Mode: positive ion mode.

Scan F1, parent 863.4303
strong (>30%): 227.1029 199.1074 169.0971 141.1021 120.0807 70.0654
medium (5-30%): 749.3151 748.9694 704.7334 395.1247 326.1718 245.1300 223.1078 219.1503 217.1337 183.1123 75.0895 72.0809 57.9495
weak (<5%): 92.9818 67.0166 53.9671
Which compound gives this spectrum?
C43H59N8O11+; most likely C43H58N8O11 as [M+H]+. No structure assigned. Estimated probability 0.95. tR 3.7 min.
Fragment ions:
  70.0654 C4H8N+
  72.0809 C4H10N+
  92.9818 CHO5+
  120.0807 C8H10N+
  141.1021 C7H13N2O+
  169.0971 C8H13N2O2+
  183.1123 C9H15N2O2+
  199.1074 C9H15N2O3+
  217.1337 C13H17N2O+
  219.1503 C13H19N2O+
  223.1078 C11H15N2O3+
  227.1029 C10H15N2O4+
  749.3151 C37H45N6O11+

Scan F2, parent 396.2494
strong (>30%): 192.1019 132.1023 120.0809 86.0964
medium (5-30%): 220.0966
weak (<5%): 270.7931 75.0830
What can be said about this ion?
Formula only (level 4): C20H33N3O5, [M+H]+. tR 3.8 min.
Fragment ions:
  86.0964 C5H12N+
  120.0809 C8H10N+
  132.1023 C6H14NO2+
  192.1019 C11H14NO2+
  220.0966 C12H14NO3+

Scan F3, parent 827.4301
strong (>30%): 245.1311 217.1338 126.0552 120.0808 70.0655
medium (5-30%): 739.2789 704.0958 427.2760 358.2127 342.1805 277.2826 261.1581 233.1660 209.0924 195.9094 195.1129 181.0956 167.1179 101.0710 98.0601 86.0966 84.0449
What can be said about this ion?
C40H59N8O11+; most likely C40H58N8O11 as [M+H]+. No structure assigned. Estimated probability 0.90. tR 3.8 min.
Fragment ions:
  70.0655 C4H8N+
  84.0449 C4H6NO+
  86.0966 C5H12N+
  98.0601 C5H8NO+
  101.0710 C4H9N2O+
  120.0808 C8H10N+
  126.0552 C6H8NO2+
  167.1179 C9H15N2O+
  195.1129 C10H15N2O2+
  209.0924 C10H13N2O3+
  217.1338 C13H17N2O+
  233.1660 C14H21N2O+
  261.1581 C11H17N8+
  277.2826 C11H33N8+
  342.1805 C17H22N6O2+•
  358.2127 C20H28N3O3+

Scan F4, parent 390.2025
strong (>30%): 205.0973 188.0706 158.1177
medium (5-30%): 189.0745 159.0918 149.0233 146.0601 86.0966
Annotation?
C20H28N3O5+; most likely C20H27N3O5 as [M+H]+. No structure assigned. Estimated probability 0.99. tR 3.8 min.
Fragment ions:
  86.0966 C5H12N+
  146.0601 C9H8NO+
  149.0233 C8H5O3+
  158.1177 C8H16NO2+
  159.0918 C10H11N2+
  188.0706 C11H10NO2+
  205.0973 C11H13N2O2+
Ranked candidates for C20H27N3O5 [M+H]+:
  CC(C)CC(NC(=O)C(C)O)C(=O)NC(Cc1c[nH]c2ccccc12)C(=O)O (in silico), p=0.09
  CCC(C)C(NC(=O)C(C)O)C(=O)NC(Cc1c[nH]c2ccccc12)C(=O)O (in silico), p=0.05
  something else, p=0.86

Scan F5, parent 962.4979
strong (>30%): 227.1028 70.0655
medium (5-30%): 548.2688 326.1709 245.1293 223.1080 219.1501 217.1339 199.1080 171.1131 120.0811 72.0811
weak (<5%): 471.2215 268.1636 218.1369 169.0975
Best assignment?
C48H68N9O12+; most likely C48H67N9O12 as [M+H]+. No structure assigned. Estimated probability 0.91. tR 3.8 min.
Fragment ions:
  70.0655 C4H8N+
  72.0811 C4H10N+
  120.0811 C8H10N+
  169.0975 C8H13N2O2+
  171.1131 C8H15N2O2+
  199.1080 C9H15N2O3+
  217.1339 C13H17N2O+
  219.1501 C13H19N2O+
  223.1080 C11H15N2O3+
  227.1028 C10H15N2O4+
  245.1293 C14H17N2O2+
  326.1709 C15H24N3O5+
  548.2688 C21H38N7O10+
Ranked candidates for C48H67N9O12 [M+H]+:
  CC(NC(=O)C(N)C(C)C)C(=O)N1CCCC1C(=O)NC(Cc1ccccc1)C(=O)N1CCCC1C(=O)NC(CCC(=O)O)C(=O)NC(C(=O)NC(Cc1ccccc1)C(=O)NCC(=O)O)C(C)C (in silico), p=0.10
  something else, p=0.90

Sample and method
Organism listed for the study: Bacteria
MS platform: Q Exactive
Run details: strain: JB232
Data set: Cheese culture extracts 20190516
